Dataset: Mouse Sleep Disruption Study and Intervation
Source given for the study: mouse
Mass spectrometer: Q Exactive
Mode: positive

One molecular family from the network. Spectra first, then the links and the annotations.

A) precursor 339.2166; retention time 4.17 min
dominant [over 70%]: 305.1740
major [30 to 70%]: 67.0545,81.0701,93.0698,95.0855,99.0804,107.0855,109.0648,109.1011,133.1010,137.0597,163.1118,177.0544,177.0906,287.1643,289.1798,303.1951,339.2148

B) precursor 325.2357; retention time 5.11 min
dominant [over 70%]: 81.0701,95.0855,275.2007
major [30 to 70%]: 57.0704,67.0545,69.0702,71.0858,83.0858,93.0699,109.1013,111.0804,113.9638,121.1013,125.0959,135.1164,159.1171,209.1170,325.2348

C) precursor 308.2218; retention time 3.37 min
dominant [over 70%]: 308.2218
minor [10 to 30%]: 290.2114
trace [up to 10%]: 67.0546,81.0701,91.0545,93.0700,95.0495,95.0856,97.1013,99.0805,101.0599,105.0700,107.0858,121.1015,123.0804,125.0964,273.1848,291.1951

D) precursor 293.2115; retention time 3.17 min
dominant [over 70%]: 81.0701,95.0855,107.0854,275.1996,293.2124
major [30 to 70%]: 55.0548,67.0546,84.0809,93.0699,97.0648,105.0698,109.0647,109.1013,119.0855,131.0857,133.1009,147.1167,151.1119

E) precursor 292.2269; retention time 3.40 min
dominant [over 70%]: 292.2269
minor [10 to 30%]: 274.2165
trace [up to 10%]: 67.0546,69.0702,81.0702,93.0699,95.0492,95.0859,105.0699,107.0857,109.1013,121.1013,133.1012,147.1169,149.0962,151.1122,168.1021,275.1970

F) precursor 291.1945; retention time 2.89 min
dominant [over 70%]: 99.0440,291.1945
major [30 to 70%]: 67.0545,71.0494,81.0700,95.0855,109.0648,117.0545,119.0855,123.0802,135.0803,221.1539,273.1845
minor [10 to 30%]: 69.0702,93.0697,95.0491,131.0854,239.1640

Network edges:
D = E +O -HN (0.9846)
C = D +HN (15.0104)
B = D +CH4O (32.0242)
D = F +H2 (2.0169)
A = D +CH2O2 (46.0052)

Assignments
D: FA 18:3;O2, C18H30O4, [M+H-H2O]+ (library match). Only the carbons, unsaturation and extra oxygens of the chain are known. Compound class: fatty acid.
E: The ion is C18H30NO2+.
C: Main product ions: 291.1951 C18H27O3+, 290.2114 C18H28NO2+, 125.0964 C8H13O+, 121.1015 C9H13+, 93.0700 C7H9+, 81.0701 C6H9+. The ion is C18H30NO3+. Estimated probability 0.99.
B: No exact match. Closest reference: FA 18:2;O ([M+H-H2O]+ 279.2319), shifted by +46.0055 (+CH2O2). That gives C19H33O4+. The formula is firmer than the structure.
F: The ion is C18H27O3+.
A: C19H31O5+; most likely C19H30O5 as [M+H]+. No structure assigned.
